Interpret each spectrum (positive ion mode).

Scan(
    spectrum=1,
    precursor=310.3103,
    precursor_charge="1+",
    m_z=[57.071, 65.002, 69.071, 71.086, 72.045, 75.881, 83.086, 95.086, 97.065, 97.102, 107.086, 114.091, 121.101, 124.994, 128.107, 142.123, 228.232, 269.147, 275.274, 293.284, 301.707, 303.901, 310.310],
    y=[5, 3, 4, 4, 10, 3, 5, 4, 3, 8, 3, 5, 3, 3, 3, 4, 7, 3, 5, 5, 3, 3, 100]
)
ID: The ion is C20H40NO+. May be an in-source fragment. Estimated probability 1.00. Observed at 13.7 min.
Assigned peaks: 310.310 precursor | 275.274 C20H35+ (loss of H2O + NH3) | 228.232 C14H30NO+ (loss of C6H10) | 142.123 C8H16NO+ | 128.107 C7H14NO+ | 121.101 C9H13+ | 114.091 C6H12NO+ | 107.086 C8H11+ | 97.102 C7H13+ | 97.065 C6H9O+ | 95.086 C7H11+ | 83.086 C6H11+ | 72.045 C3H6NO+ | 71.086 C5H11+ | 69.071 C5H9+ | 57.071 C4H9+

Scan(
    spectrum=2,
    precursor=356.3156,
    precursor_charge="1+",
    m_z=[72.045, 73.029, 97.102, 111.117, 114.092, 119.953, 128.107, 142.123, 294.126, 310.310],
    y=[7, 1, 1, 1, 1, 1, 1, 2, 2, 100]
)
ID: Likely formula C21H41NO3 ([M+H]+, ion C21H42NO3+). Estimated probability 0.92. Observed at 11.3 min.
Assigned peaks: 310.310 C20H40NO+ (loss of CH2O2) | 72.045 C3H6NO+

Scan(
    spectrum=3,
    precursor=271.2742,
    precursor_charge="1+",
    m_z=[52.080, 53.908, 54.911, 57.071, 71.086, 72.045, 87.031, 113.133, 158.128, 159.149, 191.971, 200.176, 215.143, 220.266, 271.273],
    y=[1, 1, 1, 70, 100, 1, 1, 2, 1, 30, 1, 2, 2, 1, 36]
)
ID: Likely formula C16H34N2O ([M+H]+, ion C16H35N2O+). Estimated probability 0.94. Observed at 11.5 min.
Possible structures for C16H34N2O [M+H]+ (probability): 39% N,N-dioctylnitrous amide, CCCCCCCCN(CCCCCCCC)N=O | 11% N,N-bis(2-ethylhexyl)nitrous amide, CCCCC(CC)CN(CC(CC)CCCC)N=O | 50% not listed
Assigned peaks: 271.273 precursor | 159.149 C8H19N2O+ | 71.086 C5H11+ | 57.071 C4H9+

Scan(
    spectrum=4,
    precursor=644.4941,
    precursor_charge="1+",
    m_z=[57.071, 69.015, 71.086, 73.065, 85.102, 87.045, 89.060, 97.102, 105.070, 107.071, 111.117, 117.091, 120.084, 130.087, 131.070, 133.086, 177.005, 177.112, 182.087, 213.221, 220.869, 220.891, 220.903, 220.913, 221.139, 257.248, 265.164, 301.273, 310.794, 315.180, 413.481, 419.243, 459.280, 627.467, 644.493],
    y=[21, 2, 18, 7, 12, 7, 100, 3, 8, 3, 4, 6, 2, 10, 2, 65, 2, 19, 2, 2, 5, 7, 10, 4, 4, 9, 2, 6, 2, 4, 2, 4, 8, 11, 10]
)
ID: The ion is C32H70NO11+. Class: Organooxygen compounds. Estimated probability 1.00. Observed at 10.8 min.
Assigned peaks: 644.493 precursor | 257.248 C16H33O2+ | 221.139 C10H21O5+ | 177.112 C8H17O4+ | 133.086 C6H13O3+ | 117.091 C6H13O2+ | 105.070 C8H9+ | 89.060 C4H9O2+ | 87.045 C4H7O2+ | 85.102 C6H13+ | 73.065 C4H9O+ | 71.086 C5H11+ | 57.071 C4H9+

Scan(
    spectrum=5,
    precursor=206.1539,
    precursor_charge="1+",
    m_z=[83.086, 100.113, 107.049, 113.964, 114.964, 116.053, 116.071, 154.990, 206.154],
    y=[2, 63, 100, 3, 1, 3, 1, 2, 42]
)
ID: Likely formula C13H19NO ([M+H]+, ion C13H20NO+). Estimated probability 0.98. Observed at 13.5 min.
Possible structures for C13H19NO [M+H]+ (probability): 46% 2-[(cyclohexylamino)methyl]phenol, Oc1ccccc1CNC1CCCCC1 | 54% not listed
Assigned peaks: 206.154 precursor | 107.049 C7H7O+ (loss of C6H13N) | 100.113 C6H14N+

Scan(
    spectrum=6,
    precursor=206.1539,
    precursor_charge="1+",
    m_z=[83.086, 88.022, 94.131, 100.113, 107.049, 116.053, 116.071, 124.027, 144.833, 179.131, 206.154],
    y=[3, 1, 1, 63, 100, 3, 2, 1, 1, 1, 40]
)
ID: Likely formula C13H19NO ([M+H]+, ion C13H20NO+). Class: Phenols. Estimated probability 0.98. Observed at 14.1 min.
Possible structures for C13H19NO [M+H]+ (probability): 46% 2-[(cyclohexylamino)methyl]phenol, Oc1ccccc1CNC1CCCCC1 | 54% not listed
Assigned peaks: 206.154 precursor | 107.049 C7H7O+ (loss of C6H13N) | 100.113 C6H14N+

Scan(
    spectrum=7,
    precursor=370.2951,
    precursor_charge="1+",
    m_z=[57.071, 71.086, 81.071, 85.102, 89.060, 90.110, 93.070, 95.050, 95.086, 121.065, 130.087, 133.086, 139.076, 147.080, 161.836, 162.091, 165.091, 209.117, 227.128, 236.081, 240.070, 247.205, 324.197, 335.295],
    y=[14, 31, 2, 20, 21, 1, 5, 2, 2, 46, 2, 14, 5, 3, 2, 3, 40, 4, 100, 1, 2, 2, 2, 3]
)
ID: Likely formula C21H36O4 ([M+NH4]+, ion C21H40NO4+). Estimated probability 0.97. Observed at 10.6 min.
Possible structures for C21H36O4 [M+NH4]+ (probability): 29% CCCCCCC(C)(C)c1ccc(OCCOCCOCCO)cc1 | 71% not listed
Assigned peaks: 227.128 C12H19O4+ | 165.091 C10H13O2+ | 139.076 C8H11O2+ | 121.065 C8H9O+ | 93.070 C7H9+ | 85.102 C6H13+ | 71.086 C5H11+ | 57.071 C4H9+

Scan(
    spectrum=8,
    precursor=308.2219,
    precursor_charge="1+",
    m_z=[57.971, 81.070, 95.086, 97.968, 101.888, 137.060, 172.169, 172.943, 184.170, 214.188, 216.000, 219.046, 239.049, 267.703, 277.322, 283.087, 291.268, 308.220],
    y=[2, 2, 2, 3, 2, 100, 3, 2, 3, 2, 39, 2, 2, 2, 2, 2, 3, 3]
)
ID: The ion is C18H30NO3+. This ion alone may not settle the call. Estimated probability 0.98. Observed at 10.9 min.
Assigned peaks: 308.220 precursor | 137.060 C8H9O2+

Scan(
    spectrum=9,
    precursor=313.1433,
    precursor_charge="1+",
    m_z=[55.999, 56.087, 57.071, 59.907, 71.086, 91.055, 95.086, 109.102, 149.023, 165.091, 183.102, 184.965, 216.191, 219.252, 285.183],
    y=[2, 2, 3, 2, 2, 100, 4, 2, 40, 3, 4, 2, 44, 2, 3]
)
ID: Benzyl butyl phthalate, CCCCOC(=O)c1ccccc1C(=O)OCc1ccccc1 or a close isomer (C19H20O4, [M+H]+). Class: Benzene and substituted derivatives. Estimated probability 0.90. Observed at 10.2 min.
Possible structures for C19H20O4 [M+H]+ (probability): 90% Benzyl butyl phthalate, CCCCOC(=O)c1ccccc1C(=O)OCc1ccccc1 | 10% not listed
Assigned peaks: 183.102 C10H15O3+ | 149.023 C8H5O3+ | 91.055 C7H7+

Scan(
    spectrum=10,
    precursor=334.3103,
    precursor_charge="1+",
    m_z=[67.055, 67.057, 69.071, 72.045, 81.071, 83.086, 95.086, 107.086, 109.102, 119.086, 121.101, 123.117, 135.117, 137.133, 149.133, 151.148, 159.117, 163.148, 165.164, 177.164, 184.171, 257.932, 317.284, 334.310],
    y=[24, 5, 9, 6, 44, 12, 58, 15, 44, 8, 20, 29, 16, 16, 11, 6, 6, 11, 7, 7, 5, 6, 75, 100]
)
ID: The ion is C22H40NO+. Estimated probability 1.00. Observed at 11.7 min.
Assigned peaks: 334.310 precursor | 317.284 C22H37O+ (loss of NH3) | 184.171 C11H22NO+ | 177.164 C13H21+ | 165.164 C12H21+ | 163.148 C12H19+ | 159.117 C12H15+ | 151.148 C11H19+ | 149.133 C11H17+ | 137.133 C10H17+ | 135.117 C10H15+ | 123.117 C9H15+ | 121.101 C9H13+ | 119.086 C9H11+ | 109.102 C8H13+ | 107.086 C8H11+ | 95.086 C7H11+ | 83.086 C6H11+ | 81.071 C6H9+ | 72.045 C3H6NO+ | 69.071 C5H9+ | 67.055 C5H7+

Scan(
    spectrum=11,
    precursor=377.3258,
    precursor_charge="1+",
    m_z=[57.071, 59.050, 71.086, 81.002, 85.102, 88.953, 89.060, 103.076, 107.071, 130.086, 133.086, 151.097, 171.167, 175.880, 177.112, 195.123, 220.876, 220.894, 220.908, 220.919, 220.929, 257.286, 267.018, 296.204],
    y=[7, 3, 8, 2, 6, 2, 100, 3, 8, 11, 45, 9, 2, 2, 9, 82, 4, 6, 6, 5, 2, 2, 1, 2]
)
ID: The ion is C21H45O5+. Estimated probability 1.00. Observed at 11.1 min.
Assigned peaks: 195.123 C8H19O5+ | 151.097 C6H15O4+ | 107.071 C4H11O3+ | 85.102 C6H13+ | 71.086 C5H11+ | 57.071 C4H9+

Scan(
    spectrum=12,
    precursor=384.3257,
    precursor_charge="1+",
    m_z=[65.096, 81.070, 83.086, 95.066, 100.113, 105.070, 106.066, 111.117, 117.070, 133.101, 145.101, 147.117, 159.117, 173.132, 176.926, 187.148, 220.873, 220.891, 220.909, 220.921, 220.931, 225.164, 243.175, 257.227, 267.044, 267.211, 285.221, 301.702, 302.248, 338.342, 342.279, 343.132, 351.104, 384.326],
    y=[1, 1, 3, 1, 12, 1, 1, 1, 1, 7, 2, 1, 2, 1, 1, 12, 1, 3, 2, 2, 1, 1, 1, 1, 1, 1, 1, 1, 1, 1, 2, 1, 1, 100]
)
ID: The ion is C26H42NO+. Estimated probability 0.93. Observed at 11.2 min.
Possible structures for C26H41NO [M+H]+ (probability): 7% C=CC1(C)CC=C2C(CCC3C(C)(C(=O)NC4CCCCC4)CCCC23C)C1 | 4% C=CC1(C)CCC=C2C1CCC1C(C)(C(=O)NC3CCCCC3)CCCC21C | 89% not listed
Assigned peaks: 384.326 precursor | 302.248 C20H32NO+ (loss of C6H10) | 285.221 C20H29O+ (loss of C6H13N) | 267.211 C20H27+ | 257.227 C19H29+ | 243.175 C17H23O+ | 225.164 C17H21+ | 187.148 C14H19+ | 173.132 C13H17+ | 159.117 C12H15+ | 147.117 C11H15+ | 145.101 C11H13+ | 133.101 C10H13+ | 117.070 C9H9+ | 111.117 C8H15+ | 106.066 C7H8N+ | 105.070 C8H9+ | 100.113 C6H14N+ | 83.086 C6H11+ | 81.070 C6H9+

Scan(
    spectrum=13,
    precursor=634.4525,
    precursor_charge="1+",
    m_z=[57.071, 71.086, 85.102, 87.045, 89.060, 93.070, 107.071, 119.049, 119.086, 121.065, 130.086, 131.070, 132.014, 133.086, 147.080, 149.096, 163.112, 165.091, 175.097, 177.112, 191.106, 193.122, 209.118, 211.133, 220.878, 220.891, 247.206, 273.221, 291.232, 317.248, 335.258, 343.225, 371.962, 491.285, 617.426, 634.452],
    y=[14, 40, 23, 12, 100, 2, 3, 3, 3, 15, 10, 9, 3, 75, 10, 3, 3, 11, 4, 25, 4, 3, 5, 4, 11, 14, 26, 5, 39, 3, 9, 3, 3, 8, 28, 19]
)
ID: The ion is C33H64NO10+. Estimated probability 1.00. Observed at 10.5 min.
Assigned peaks: 634.452 precursor | 617.426 C33H61O10+ (loss of NH3) | 491.285 C24H43O10+ | 273.221 C19H29O+ | 247.206 C17H27O+ | 209.118 C12H17O3+ | 177.112 C8H17O4+ | 165.091 C10H13O2+ | 147.080 C10H11O+ | 133.086 C6H13O3+ | 131.070 C6H11O3+ | 121.065 C8H9O+ | 89.060 C4H9O2+ | 87.045 C4H7O2+ | 85.102 C6H13+ | 71.086 C5H11+ | 57.071 C4H9+

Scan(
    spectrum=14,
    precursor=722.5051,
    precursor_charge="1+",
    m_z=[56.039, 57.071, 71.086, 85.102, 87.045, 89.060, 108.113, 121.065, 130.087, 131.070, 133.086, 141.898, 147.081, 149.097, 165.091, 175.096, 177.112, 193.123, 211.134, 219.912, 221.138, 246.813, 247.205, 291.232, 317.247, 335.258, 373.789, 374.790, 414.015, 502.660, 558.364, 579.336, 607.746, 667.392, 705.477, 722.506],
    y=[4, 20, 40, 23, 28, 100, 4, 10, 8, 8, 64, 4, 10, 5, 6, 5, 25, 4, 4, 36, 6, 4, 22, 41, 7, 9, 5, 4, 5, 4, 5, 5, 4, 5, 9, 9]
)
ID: The ion is C37H72NO12+. Estimated probability 0.98. Observed at 10.5 min.
Assigned peaks: 722.506 precursor | 335.258 C21H35O3+ | 317.247 C21H33O2+ | 291.232 C19H31O2+ | 221.138 C10H21O5+ | 211.134 C12H19O3+ | 193.123 C12H17O2+ | 177.112 C8H17O4+ | 175.096 C8H15O4+ | 165.091 C10H13O2+ | 149.097 C10H13O+ | 147.081 C10H11O+ | 133.086 C6H13O3+ | 131.070 C6H11O3+ | 121.065 C8H9O+ | 89.060 C4H9O2+ | 87.045 C4H7O2+ | 85.102 C6H13+ | 71.086 C5H11+ | 57.071 C4H9+

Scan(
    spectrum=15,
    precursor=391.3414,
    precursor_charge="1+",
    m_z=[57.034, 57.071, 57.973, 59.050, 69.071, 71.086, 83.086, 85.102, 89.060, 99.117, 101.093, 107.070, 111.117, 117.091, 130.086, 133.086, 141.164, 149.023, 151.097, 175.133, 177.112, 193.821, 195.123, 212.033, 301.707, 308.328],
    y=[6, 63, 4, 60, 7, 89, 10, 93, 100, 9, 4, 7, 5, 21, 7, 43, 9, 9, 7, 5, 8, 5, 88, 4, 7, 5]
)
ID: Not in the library, but it fragments like 3,6,9,12-Tetraoxatetracosan-1-ol (CCCCCCCCCCCCOCCOCCOCCOCCO) offset by +28.0313 = +C2H4. Ion C22H47O5+, neutral C22H46O5. The link is tentative. Observed at 11.4 min.
Assigned peaks: 195.123 C8H19O5+ | 151.097 C6H15O4+ | 141.164 C10H21+ | 117.091 C6H13O2+ | 111.117 C8H15+ | 107.070 C4H11O3+ | 99.117 C7H15+ | 85.102 C6H13+ | 83.086 C6H11+ | 71.086 C5H11+ | 69.071 C5H9+ | 57.071 C4H9+

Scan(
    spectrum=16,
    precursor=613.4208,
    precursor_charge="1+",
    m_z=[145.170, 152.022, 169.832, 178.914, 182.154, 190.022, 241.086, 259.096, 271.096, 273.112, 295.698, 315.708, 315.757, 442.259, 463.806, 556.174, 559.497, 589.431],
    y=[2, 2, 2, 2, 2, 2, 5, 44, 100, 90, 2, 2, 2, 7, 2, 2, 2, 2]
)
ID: Likely formula C36H56N2O6 ([M+H]+, ion C36H57N2O6+). Estimated probability 0.96. Observed at 10.6 min.
Possible structures for C36H56N2O6 [M+H]+ (probability): 20% COc1cc(CNC(=O)CCCCCCC(C)C)cc(-c2cc(CNC(=O)CCCCCCC(C)C)cc(OC)c2O)c1O (in silico) | 80% not listed
Assigned peaks: 442.259 C26H36NO5+ | 273.112 C16H17O4+ | 271.096 C16H15O4+ | 259.096 C15H15O4+ | 241.086 C15H13O3+

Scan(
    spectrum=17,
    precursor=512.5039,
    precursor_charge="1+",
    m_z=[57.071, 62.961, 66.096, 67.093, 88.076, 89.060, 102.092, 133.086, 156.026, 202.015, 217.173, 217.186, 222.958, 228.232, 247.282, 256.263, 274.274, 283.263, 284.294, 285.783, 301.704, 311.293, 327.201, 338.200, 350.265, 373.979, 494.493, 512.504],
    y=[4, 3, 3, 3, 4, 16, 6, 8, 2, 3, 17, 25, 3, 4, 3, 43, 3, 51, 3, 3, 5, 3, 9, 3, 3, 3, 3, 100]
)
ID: The ion is C32H66NO3+. May be an in-source fragment. Estimated probability 0.95. Observed at 12.0 min.
Assigned peaks: 512.504 precursor | 283.263 C18H35O2+ | 274.274 C16H36NO2+ | 256.263 C16H34NO+ | 228.232 C14H30NO+ | 102.092 C5H12NO+ | 88.076 C4H10NO+ | 57.071 C4H9+

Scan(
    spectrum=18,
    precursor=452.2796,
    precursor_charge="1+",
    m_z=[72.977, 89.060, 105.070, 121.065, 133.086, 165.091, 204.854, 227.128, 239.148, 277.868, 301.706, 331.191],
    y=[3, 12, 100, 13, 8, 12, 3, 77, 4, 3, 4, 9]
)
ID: Best formula C28H37NO4 as [M+H]+; not identified further. Observed at 10.2 min.
Assigned peaks: 331.191 C20H27O4+ | 227.128 C12H19O4+ | 165.091 C10H13O2+ | 121.065 C8H9O+ | 105.070 C8H9+

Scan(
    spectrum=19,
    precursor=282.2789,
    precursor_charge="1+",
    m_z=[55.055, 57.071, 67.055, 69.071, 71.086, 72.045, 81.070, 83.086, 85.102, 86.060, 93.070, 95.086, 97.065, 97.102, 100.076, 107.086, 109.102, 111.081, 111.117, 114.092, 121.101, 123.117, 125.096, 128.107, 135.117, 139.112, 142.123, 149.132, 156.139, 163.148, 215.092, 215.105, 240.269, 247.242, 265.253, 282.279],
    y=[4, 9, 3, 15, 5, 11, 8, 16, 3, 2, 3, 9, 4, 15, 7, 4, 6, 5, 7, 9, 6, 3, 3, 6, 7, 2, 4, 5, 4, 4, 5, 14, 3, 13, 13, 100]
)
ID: The ion is C18H36NO+. Class: Fatty Acyls. May be an in-source fragment. Estimated probability 1.00. Observed at 11.4 min.
Assigned peaks: 282.279 precursor | 265.253 C18H33O+ (loss of NH3) | 247.242 C18H31+ (loss of H2O + NH3) | 240.269 C16H34N+ (loss of C2H2O) | 156.139 C9H18NO+ | 149.132 C11H17+ | 142.123 C8H16NO+ | 139.112 C9H15O+ | 135.117 C10H15+ | 128.107 C7H14NO+ | 125.096 C8H13O+ | 123.117 C9H15+ | 121.101 C9H13+ | 114.092 C6H12NO+ | 111.117 C8H15+ | 111.081 C7H11O+ | 109.102 C8H13+ | 107.086 C8H11+ | 100.076 C5H10NO+ | 97.102 C7H13+ | 97.065 C6H9O+ | 95.086 C7H11+ | 93.070 C7H9+ | 86.060 C4H8NO+ | 85.102 C6H13+ | 83.086 C6H11+ | 81.070 C6H9+ | 72.045 C3H6NO+ | 71.086 C5H11+ | 69.071 C5H9+ | 67.055 C5H7+ | 57.071 C4H9+ | 55.055 C4H7+

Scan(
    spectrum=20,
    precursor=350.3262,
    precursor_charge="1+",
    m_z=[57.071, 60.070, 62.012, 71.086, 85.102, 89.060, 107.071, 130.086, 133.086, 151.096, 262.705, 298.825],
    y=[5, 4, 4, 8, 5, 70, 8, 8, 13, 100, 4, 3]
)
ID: Likely formula C19H40O4 ([M+NH4]+, ion C19H44NO4+). Estimated probability 0.94. Observed at 11.2 min.
Possible structures for C19H40O4 [M+NH4]+ (probability): 50% 2-[2-(2-tridecoxyethoxy)ethoxy]ethanol, CCCCCCCCCCCCCOCCOCCOCCO | 9% 2-[2-(2-tridecan-2-yloxyethoxy)ethoxy]ethanol, CCCCCCCCCCCC(C)OCCOCCOCCO | 41% not listed
Assigned peaks: 151.096 C6H15O4+ | 107.071 C4H11O3+ | 85.102 C6H13+ | 71.086 C5H11+ | 57.071 C4H9+

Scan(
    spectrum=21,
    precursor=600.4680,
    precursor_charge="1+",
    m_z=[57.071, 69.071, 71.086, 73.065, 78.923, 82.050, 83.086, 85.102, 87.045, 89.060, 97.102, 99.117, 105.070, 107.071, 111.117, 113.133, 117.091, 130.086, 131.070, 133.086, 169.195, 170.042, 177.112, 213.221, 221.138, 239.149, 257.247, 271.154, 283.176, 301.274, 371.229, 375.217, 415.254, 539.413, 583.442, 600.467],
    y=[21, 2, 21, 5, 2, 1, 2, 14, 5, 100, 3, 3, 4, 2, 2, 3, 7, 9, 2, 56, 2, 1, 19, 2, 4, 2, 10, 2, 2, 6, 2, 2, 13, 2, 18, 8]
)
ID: The ion is C30H66NO10+. Estimated probability 1.00. Observed at 10.8 min.
Assigned peaks: 600.467 precursor | 583.442 C30H63O10+ (loss of NH3) | 415.254 C18H39O10+ | 301.274 C18H37O3+ | 257.247 C16H33O2+ | 221.138 C10H21O5+ | 177.112 C8H17O4+ | 133.086 C6H13O3+ | 117.091 C6H13O2+ | 89.060 C4H9O2+ | 87.045 C4H7O2+ | 85.102 C6H13+ | 73.065 C4H9O+ | 71.086 C5H11+ | 57.071 C4H9+

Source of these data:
Sample: method: laboratory 8; run type: pooled QC
Study: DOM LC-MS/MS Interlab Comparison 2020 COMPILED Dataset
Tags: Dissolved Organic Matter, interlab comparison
